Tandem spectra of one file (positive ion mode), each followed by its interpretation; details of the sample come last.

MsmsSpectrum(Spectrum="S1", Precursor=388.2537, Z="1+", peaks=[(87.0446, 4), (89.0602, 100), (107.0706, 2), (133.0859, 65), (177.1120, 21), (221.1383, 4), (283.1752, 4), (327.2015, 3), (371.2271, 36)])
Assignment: C16H34O9, seen as [M+NH4]+; assigned to Octaethylene glycol, OCCOCCOCCOCCOCCOCCOCCOCCO. Class: Organooxygen compounds. Confidence 0.92. Retention time: 2.9 min.
Fragment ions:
  371.2271 C16H35O9+
  177.1120 C8H17O4+ (piece *CCOCCOCCOCCO)
  133.0859 C6H13O3+ (piece *CCOCCOCCO)
  89.0602 C4H9O2+ (piece *CCOCCO)
Chance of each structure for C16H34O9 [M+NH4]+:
  Octaethylene glycol, OCCOCCOCCOCCOCCOCCOCCOCCO, p=92%
  none of these, p=8%

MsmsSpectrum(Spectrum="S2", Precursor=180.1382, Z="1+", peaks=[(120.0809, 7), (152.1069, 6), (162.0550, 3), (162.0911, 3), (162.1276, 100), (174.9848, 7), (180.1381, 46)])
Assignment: Composition C11H18NO+; not identified further. Confidence 1.00. Retention time: 3.0 min.
Fragment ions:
  180.1381 C11H18NO+ (precursor)
  162.1276 C11H16N+
  152.1069 C9H14NO+
  120.0809 C8H10N+

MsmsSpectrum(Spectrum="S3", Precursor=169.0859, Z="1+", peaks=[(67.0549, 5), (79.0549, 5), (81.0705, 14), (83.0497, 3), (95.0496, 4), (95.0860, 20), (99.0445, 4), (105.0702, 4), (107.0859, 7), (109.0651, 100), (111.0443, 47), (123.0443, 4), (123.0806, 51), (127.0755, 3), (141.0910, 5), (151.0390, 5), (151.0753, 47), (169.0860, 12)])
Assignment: Composition C9H13O3+; not identified further. Confidence 1.00. Retention time: 2.8 min.
Fragment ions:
  169.0860 C9H13O3+ (precursor)
  151.0753 C9H11O2+
  141.0910 C8H13O2+
  123.0806 C8H11O+
  111.0443 C6H7O2+
  109.0651 C7H9O+
  107.0859 C8H11+
  105.0702 C8H9+
  99.0445 C5H7O2+
  95.0860 C7H11+
  95.0496 C6H7O+
  81.0705 C6H9+
  79.0549 C6H7+
  67.0549 C5H7+
Chance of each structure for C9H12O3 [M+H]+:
  3-methyl-2-(3-oxobutyl)-2H-furan-5-one, CC(=O)CCC1OC(=O)C=C1C, p=13%
  Epoxyoxophorone, CC1(C)CC(=O)C2OC2(C)C1=O, p=4%
  2-(3-oxobutyl)cyclopentane-1,3-dione, CC(=O)CCC1C(=O)CCC1=O, p=3%
  CC(=O)CCC1=C(C)COC1=O (in silico), p=3%
  none of these, p=77%

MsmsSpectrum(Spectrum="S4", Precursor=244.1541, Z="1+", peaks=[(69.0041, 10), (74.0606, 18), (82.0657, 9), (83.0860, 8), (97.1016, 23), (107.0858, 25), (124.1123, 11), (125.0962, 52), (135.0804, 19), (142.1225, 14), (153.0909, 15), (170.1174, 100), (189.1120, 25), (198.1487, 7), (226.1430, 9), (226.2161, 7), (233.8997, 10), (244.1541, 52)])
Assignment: Composition C12H22NO4+; not identified further. Confidence 1.00. Retention time: 3.3 min.
Fragment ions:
  244.1541 C12H22NO4+ (precursor)
  198.1487 C11H20NO2+
  189.1120 C9H17O4+
  170.1174 C9H16NO2+
  153.0909 C9H13O2+
  142.1225 C8H16NO+
  135.0804 C9H11O+
  125.0962 C8H13O+
  124.1123 C8H14N+
  107.0858 C8H11+
  97.1016 C7H13+
  83.0860 C6H11+
  82.0657 C5H8N+
  74.0606 C3H8NO+

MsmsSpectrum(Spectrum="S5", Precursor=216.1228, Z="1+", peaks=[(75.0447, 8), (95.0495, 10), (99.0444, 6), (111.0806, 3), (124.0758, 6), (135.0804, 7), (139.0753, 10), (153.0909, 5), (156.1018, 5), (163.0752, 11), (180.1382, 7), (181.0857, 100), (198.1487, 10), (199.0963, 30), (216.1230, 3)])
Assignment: Ion C10H18NO4+, likely [M+NH4]+ of C10H14O4; structure open. Confidence 0.97. Retention time: 3.2 min.
Fragment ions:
  216.1230 C10H18NO4+ (precursor)
  199.0963 C10H15O4+
  181.0857 C10H13O3+
  163.0752 C10H11O2+
  156.1018 C8H14NO2+
  153.0909 C9H13O2+
  139.0753 C8H11O2+
  135.0804 C9H11O+
  99.0444 C5H7O2+
  95.0495 C6H7O+
  75.0447 C3H7O2+
Chance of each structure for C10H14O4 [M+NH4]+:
  1-(2-methyl-5-oxooxolan-2-yl)pentane-1,4-dione, CC(=O)CCC(=O)C1(C)CCC(=O)O1, p=41%
  5-methyl-5-[(5-oxooxolan-2-yl)methyl]oxolan-2-one, CC1(CC2CCC(=O)O2)CCC(=O)O1, p=15%
  Cephalosporolide F, CC1CCC2(CC3OC(=O)CC3O2)O1, p=5%
  none of these, p=39%

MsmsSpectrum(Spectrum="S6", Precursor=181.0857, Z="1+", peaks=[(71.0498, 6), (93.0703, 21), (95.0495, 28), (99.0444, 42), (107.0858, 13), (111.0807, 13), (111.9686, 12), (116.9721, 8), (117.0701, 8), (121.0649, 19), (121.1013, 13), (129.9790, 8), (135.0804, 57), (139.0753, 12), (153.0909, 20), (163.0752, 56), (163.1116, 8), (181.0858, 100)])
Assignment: Composition C10H13O3+; not identified further. Possibly formed in the source. Confidence 1.00. Possibly an in-source product of S5. Retention time: 3.2 min.
Fragment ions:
  181.0858 C10H13O3+ (precursor)
  163.0752 C10H11O2+
  153.0909 C9H13O2+
  139.0753 C8H11O2+
  135.0804 C9H11O+
  121.0649 C8H9O+
  117.0701 C9H9+
  111.0807 C7H11O+
  107.0858 C8H11+
  99.0444 C5H7O2+
  95.0495 C6H7O+
  93.0703 C7H9+
  71.0498 C4H7O+

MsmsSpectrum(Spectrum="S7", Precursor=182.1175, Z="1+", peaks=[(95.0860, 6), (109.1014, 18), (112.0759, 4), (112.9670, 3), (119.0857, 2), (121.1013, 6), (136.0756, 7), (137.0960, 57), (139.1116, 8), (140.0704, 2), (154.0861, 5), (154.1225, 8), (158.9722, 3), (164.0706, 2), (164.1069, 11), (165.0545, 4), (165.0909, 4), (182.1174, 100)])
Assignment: Composition C10H16NO2+; not identified further. Confidence 1.00. Retention time: 2.8 min.
Fragment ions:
  182.1174 C10H16NO2+ (precursor)
  165.0909 C10H13O2+
  164.1069 C10H14NO+
  154.1225 C9H16NO+
  154.0861 C8H12NO2+
  139.1116 C9H15O+
  137.0960 C9H13O+
  136.0756 C8H10NO+
  121.1013 C9H13+
  112.0759 C6H10NO+
  109.1014 C8H13+
  95.0860 C7H11+

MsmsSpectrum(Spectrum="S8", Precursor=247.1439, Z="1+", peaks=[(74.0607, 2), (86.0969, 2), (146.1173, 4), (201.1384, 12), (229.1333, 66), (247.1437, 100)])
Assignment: Composition C14H19N2O2+; not identified further. Confidence 1.00. Retention time: 2.8 min.
Fragment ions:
  247.1437 C14H19N2O2+ (precursor)
  229.1333 C14H17N2O+
  201.1384 C13H17N2+

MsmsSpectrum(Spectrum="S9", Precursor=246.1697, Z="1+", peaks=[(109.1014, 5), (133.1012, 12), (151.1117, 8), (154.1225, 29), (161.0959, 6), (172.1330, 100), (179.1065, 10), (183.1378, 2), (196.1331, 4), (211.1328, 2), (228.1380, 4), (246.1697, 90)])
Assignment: Composition C12H24NO4+; not identified further. Confidence 0.99. Retention time: 3.2 min.
Fragment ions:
  246.1697 C12H24NO4+ (precursor)
  196.1331 C11H18NO2+
  179.1065 C11H15O2+
  172.1330 C9H18NO2+
  161.0959 C11H13O+
  154.1225 C9H16NO+
  151.1117 C10H15O+
  133.1012 C10H13+
  109.1014 C8H13+

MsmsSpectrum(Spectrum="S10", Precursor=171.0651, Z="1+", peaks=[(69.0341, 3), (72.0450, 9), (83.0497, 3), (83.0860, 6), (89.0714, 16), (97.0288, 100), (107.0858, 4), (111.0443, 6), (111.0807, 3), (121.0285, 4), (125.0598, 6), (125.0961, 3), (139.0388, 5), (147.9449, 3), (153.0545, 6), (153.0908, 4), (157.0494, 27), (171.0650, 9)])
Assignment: Composition C8H11O4+; not identified further. Confidence 1.00. Retention time: 2.8 min.
Fragment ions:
  171.0650 C8H11O4+ (precursor)
  157.0494 C7H9O4+
  153.0545 C8H9O3+
  139.0388 C7H7O3+
  125.0598 C7H9O2+
  111.0443 C6H7O2+
  97.0288 C5H5O2+
  83.0860 C6H11+

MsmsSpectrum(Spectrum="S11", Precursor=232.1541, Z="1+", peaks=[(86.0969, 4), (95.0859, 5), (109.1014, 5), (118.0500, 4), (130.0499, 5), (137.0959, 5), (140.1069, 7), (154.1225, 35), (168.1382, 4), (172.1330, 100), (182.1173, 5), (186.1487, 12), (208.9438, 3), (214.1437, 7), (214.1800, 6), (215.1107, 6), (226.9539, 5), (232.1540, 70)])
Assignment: Composition C11H22NO4+; not identified further. Class: Carboxylic acids and derivatives. Confidence 1.00. Retention time: 3.0 min.
Fragment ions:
  232.1540 C11H22NO4+ (precursor)
  214.1437 C11H20NO3+
  186.1487 C10H20NO2+
  182.1173 C10H16NO2+
  172.1330 C9H18NO2+
  154.1225 C9H16NO+
  140.1069 C8H14NO+
  137.0959 C9H13O+
  130.0499 C5H8NO3+
  109.1014 C8H13+
  95.0859 C7H11+

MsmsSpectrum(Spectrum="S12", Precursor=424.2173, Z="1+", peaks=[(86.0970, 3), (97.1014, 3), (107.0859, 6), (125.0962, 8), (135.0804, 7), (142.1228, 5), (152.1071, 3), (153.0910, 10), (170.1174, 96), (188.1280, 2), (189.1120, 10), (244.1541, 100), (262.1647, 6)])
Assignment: Composition C18H34NO10+; not identified further. Class: Fatty Acyls. Confidence 0.98. Retention time: 2.9 min.
Fragment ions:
  262.1647 C12H24NO5+
  244.1541 C12H22NO4+
  189.1120 C9H17O4+
  170.1174 C9H16NO2+
  153.0910 C9H13O2+
  142.1228 C8H16NO+
  135.0804 C9H11O+
  125.0962 C8H13O+
  107.0859 C8H11+

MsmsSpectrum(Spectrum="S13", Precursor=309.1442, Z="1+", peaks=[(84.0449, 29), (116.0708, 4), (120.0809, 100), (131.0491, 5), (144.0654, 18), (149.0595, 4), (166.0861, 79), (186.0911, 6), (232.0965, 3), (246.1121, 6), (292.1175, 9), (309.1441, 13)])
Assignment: Ion C15H21N2O5+, likely [M+H]+ of C15H20N2O5; structure open. Class: Carboxylic acids and derivatives. Confidence 0.99. Retention time: 2.9 min.
Fragment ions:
  309.1441 C15H21N2O5+ (precursor)
  292.1175 C15H18NO5+
  246.1121 C14H16NO3+
  186.0911 C12H12NO+
  166.0861 C9H12NO2+
  149.0595 C9H9O2+
  144.0654 C6H10NO3+
  131.0491 C9H7O+
  120.0809 C8H10N+
  84.0449 C4H6NO+
Chance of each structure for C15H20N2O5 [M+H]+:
  COC(=O)C(N)CCC(=O)NC(Cc1ccccc1)C(=O)O (in silico), p=16%
  none of these, p=84%

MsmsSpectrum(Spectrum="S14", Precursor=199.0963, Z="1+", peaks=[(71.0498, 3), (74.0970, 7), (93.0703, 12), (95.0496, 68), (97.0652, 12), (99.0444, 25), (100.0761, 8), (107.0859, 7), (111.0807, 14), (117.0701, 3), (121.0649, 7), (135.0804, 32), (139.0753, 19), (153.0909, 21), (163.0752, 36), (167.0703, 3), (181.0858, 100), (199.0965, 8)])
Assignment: Composition C10H15O4+; not identified further. Confidence 1.00. Retention time: 3.2 min.
Fragment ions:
  199.0965 C10H15O4+ (precursor)
  181.0858 C10H13O3+
  163.0752 C10H11O2+
  153.0909 C9H13O2+
  139.0753 C8H11O2+
  135.0804 C9H11O+
  121.0649 C8H9O+
  111.0807 C7H11O+
  107.0859 C8H11+
  99.0444 C5H7O2+
  97.0652 C6H9O+
  95.0496 C6H7O+
  93.0703 C7H9+

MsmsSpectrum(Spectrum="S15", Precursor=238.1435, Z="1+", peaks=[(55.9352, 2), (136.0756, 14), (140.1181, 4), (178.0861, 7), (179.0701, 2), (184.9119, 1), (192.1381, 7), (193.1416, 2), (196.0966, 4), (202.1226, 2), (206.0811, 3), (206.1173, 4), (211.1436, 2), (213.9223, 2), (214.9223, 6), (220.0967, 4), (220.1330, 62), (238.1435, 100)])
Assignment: Composition C13H20NO3+; not identified further. Confidence 0.98. Retention time: 3.3 min.
Fragment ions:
  238.1435 C13H20NO3+ (precursor)
  220.1330 C13H18NO2+
  206.1173 C12H16NO2+
  196.0966 C10H14NO3+
  192.1381 C12H18NO+
  178.0861 C10H12NO2+
  136.0756 C8H10NO+

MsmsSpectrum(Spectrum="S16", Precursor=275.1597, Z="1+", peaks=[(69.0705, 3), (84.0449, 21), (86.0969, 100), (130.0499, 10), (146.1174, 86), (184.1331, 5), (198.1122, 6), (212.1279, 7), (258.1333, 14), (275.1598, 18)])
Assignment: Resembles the [M+H]+ spectrum of gamma-Glutamylleucine (CC(C)CC(NC(=O)CCC(N)C(=O)O)C(=O)O, m/z 261.1445); the precursor differs by +CH2. So [M+H]+ of C12H22N2O5. Suggests one more CH2 (methylated form or homolog). Retention time: 3.1 min.
Fragment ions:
  275.1598 C12H23N2O5+ (precursor)
  258.1333 C12H20NO5+
  212.1279 C11H18NO3+
  198.1122 C10H16NO3+
  184.1331 C10H18NO2+
  146.1174 C7H16NO2+
  130.0499 C5H8NO3+
  86.0969 C5H12N+
  84.0449 C4H6NO+

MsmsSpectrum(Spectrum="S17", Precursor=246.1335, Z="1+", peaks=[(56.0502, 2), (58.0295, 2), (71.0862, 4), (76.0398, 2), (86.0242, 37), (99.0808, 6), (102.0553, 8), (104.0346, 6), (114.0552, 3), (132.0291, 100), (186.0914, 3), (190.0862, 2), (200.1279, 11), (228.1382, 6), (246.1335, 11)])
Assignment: Ion C11H20NO5+, likely [M+H]+ of C11H19NO5; structure open. Class: Carboxylic acids and derivatives. Confidence 0.97. Retention time: 3.0 min.
Fragment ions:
  246.1335 C11H20NO5+ (precursor)
  200.1279 C10H18NO3+
  132.0291 C4H6NO4+
  104.0346 C3H6NO3+
  102.0553 C4H8NO2+
  99.0808 C6H11O+
  86.0242 C3H4NO2+
  71.0862 C5H11+
Chance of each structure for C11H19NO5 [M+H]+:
  CCCCCC(=O)CC(NCC(=O)O)C(=O)O (in silico), p=20%
  none of these, p=80%

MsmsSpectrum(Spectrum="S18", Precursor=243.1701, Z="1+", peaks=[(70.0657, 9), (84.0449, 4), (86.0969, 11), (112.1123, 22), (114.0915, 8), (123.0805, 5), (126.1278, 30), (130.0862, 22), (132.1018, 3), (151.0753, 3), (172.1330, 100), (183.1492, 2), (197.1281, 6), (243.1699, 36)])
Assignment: Ion C12H23N2O3+, likely [M+H]+ of C12H22N2O3; structure open. Class: Carboxylic acids and derivatives. Confidence 0.87. Retention time: 3.0 min.
Fragment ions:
  243.1699 C12H23N2O3+ (precursor)
  197.1281 C10H17N2O2+
  172.1330 C9H18NO2+
  130.0862 C6H12NO2+
  126.1278 C8H16N+
  123.0805 C8H11O+
  114.0915 C6H12NO+
  112.1123 C7H14N+
  86.0969 C5H12N+
  70.0657 C4H8N+

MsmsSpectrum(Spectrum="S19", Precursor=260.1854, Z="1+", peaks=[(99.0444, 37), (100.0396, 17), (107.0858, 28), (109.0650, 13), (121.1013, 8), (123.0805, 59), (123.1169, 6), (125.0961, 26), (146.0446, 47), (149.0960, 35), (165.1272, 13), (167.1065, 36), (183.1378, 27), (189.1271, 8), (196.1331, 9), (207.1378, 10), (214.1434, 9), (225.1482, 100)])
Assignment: Composition C13H26NO4+; not identified further. Confidence 0.99. Retention time: 3.1 min.
Fragment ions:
  225.1482 C13H21O3+
  214.1434 C11H20NO3+
  207.1378 C13H19O2+
  196.1331 C11H18NO2+
  189.1271 C13H17O+
  183.1378 C11H19O2+
  167.1065 C10H15O2+
  165.1272 C11H17O+
  149.0960 C10H13O+
  125.0961 C8H13O+
  123.1169 C9H15+
  123.0805 C8H11O+
  121.1013 C9H13+
  109.0650 C7H9O+
  107.0858 C8H11+
  99.0444 C5H7O2+

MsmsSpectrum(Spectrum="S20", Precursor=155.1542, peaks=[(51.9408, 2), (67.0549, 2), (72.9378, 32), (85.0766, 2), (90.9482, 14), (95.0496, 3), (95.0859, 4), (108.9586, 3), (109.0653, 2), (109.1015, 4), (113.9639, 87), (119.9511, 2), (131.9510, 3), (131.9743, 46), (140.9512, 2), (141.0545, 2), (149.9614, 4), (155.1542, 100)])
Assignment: No confident match or formula. Retention time: 2.8 min.

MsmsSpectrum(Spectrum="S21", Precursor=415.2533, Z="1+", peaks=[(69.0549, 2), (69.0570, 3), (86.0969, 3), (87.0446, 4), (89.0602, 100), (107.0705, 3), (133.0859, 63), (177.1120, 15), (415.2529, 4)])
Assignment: C18H38O10, seen as [M+H]+; assigned to Nonaethylene glycol, OCCOCCOCCOCCOCCOCCOCCOCCOCCO. Class: Organooxygen compounds. Confidence 0.92. Retention time: 3.1 min.
Fragment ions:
  415.2529 C18H39O10+ (precursor)
  177.1120 C8H17O4+ (piece *CCOCCOCCOCCO)
  133.0859 C6H13O3+ (piece *CCOCCOCCO)
  89.0602 C4H9O2+ (piece *CCOCCO)
  87.0446 C4H7O2+
Chance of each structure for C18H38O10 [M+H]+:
  Nonaethylene glycol, OCCOCCOCCOCCOCCOCCOCCOCCOCCO, p=92%
  none of these, p=8%

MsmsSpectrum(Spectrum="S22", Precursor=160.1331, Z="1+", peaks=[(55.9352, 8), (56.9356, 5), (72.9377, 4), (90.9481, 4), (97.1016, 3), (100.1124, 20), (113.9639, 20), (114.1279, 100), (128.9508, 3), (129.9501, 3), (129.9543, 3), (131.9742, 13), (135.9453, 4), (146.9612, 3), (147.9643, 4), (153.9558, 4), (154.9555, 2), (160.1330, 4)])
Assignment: Composition C8H18NO2+; not identified further. Class: Carboxylic acids and derivatives. Confidence 1.00. Retention time: 3.0 min.
Fragment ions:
  160.1330 C8H18NO2+ (precursor)
  114.1279 C7H16N+
  100.1124 C6H14N+

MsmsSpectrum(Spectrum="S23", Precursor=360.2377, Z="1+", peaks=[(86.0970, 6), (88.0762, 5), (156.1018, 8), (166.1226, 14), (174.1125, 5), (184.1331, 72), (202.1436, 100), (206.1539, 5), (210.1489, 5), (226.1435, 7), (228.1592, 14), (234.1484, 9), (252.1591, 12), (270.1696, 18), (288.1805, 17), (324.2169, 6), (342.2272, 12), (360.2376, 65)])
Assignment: Ion C18H34NO6+, likely [M+H]+ of C18H33NO6; structure open. Confidence 0.92. Retention time: 2.9 min.
Fragment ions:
  360.2376 C18H34NO6+ (precursor)
  342.2272 C18H32NO5+
  324.2169 C18H30NO4+
  288.1805 C14H26NO5+
  270.1696 C14H24NO4+
  228.1592 C12H22NO3+
  226.1435 C12H20NO3+
  210.1489 C12H20NO2+
  202.1436 C10H20NO3+
  184.1331 C10H18NO2+
  174.1125 C8H16NO3+
  166.1226 C10H16NO+
  156.1018 C8H14NO2+
  88.0762 C4H10NO+
  86.0970 C5H12N+

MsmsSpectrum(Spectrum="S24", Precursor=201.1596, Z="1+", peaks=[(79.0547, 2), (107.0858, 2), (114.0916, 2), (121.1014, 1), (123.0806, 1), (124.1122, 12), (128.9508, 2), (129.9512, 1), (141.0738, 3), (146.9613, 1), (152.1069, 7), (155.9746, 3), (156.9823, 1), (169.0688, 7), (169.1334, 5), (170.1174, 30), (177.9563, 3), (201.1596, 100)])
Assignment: Composition C10H21N2O2+; not identified further. Confidence 0.99. Retention time: 3.2 min.
Fragment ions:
  201.1596 C10H21N2O2+ (precursor)
  170.1174 C9H16NO2+
  169.1334 C9H17N2O+
  152.1069 C9H14NO+
  124.1122 C8H14N+
  114.0916 C6H12NO+
  107.0858 C8H11+
  79.0547 C6H7+

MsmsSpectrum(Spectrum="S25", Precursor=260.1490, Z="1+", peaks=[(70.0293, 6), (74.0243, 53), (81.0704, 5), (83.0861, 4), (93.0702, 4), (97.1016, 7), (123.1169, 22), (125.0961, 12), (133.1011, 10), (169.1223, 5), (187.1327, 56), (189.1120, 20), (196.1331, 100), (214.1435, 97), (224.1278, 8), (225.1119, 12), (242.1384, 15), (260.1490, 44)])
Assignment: Ion C12H22NO5+, likely [M+H]+ of C12H21NO5; structure open. Confidence 0.96. Retention time: 2.8 min.
Fragment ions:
  260.1490 C12H22NO5+ (precursor)
  242.1384 C12H20NO4+
  225.1119 C12H17O4+
  224.1278 C12H18NO3+
  214.1435 C11H20NO3+
  196.1331 C11H18NO2+
  189.1120 C9H17O4+
  187.1327 C10H19O3+
  169.1223 C10H17O2+
  133.1011 C10H13+
  125.0961 C8H13O+
  123.1169 C9H15+
  97.1016 C7H13+
  83.0861 C6H11+
  81.0704 C6H9+
  74.0243 C2H4NO2+
  70.0293 C3H4NO+

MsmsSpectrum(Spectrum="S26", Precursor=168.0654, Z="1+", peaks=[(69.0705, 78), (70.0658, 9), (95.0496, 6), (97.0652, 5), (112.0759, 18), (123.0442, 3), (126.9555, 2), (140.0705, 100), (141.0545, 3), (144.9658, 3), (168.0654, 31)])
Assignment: Composition C8H10NO3+; not identified further. Confidence 0.99. Retention time: 3.2 min.
Fragment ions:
  168.0654 C8H10NO3+ (precursor)
  140.0705 C7H10NO2+
  112.0759 C6H10NO+
  97.0652 C6H9O+
  95.0496 C6H7O+
  70.0658 C4H8N+
  69.0705 C5H9+

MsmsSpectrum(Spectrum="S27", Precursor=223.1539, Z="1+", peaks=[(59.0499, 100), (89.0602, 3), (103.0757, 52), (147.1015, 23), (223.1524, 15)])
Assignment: Ion C10H23O5+, likely [M+H]+ of C10H22O5; structure open. Class: Organooxygen compounds. Confidence 0.99. Retention time: 2.8 min.
Fragment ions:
  223.1524 C10H23O5+ (precursor)
  147.1015 C7H15O3+
  103.0757 C5H11O2+
  59.0499 C3H7O+
Chance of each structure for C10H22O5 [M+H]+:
  Tetraglyme, COCCOCCOCCOCCOC, p=19%
  1-[2-[2-(2-methoxyethoxy)ethoxy]ethoxy]propan-2-ol, COCCOCCOCCOCC(C)O, p=8%
  none of these, p=73%

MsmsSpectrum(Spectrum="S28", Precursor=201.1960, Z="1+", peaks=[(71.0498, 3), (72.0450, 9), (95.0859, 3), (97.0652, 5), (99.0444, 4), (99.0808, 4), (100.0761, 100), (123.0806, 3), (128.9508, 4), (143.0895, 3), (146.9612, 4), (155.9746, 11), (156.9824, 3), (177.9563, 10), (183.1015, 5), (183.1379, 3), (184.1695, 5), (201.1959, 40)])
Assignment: Ion C11H25N2O+, likely [M+H]+ of C11H24N2O; structure open. Confidence 0.96. Retention time: 2.9 min.
Fragment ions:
  201.1959 C11H25N2O+ (precursor)
  184.1695 C11H22NO+
  100.0761 C5H10NO+
  99.0808 C6H11O+
  97.0652 C6H9O+
  72.0450 C3H6NO+

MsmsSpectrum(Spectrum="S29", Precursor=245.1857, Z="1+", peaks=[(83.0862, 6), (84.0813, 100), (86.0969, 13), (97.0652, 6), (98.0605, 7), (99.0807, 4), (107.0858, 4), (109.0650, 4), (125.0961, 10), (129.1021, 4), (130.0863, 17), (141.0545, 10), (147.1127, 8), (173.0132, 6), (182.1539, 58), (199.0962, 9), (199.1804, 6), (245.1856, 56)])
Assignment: Ion C12H25N2O3+, likely [M+H]+ of C12H24N2O3; structure open. Class: Carboxylic acids and derivatives. Confidence 0.94. Retention time: 2.9 min.
Fragment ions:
  245.1856 C12H25N2O3+ (precursor)
  199.1804 C11H23N2O+
  182.1539 C11H20NO+
  147.1127 C6H15N2O2+
  130.0863 C6H12NO2+
  125.0961 C8H13O+
  98.0605 C5H8NO+
  97.0652 C6H9O+
  86.0969 C5H12N+
  84.0813 C5H10N+
  83.0862 C6H11+
Chance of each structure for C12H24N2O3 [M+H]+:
  2-amino-6-(hexanoylamino)hexanoic acid, CCCCCC(=O)NCCCCC(N)C(=O)O, p=19%
  6-amino-2-(hexanoylamino)hexanoic acid, CCCCCC(=O)NC(CCCCN)C(=O)O, p=14%
  none of these, p=67%

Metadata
Source given for the study: environmental samples
Acquired on: QExactive+
Study design: Interlaboratory ring trial of non-targeted LC-MS/MS of dissolved organic matter (DOM). Seawater DOM extract was mixed with different amounts of Synechococcus algal extract and spiked with standards, and this data set comes from one laboratory. The design supports comparing sample types with differing algal extract proportions.
Treatment: algal extract only
Material: seawater DOM extract (SPE PPL) mixed with algal extract
Dataset: DOM LCMS Interlab Ring Trial - Lab 9
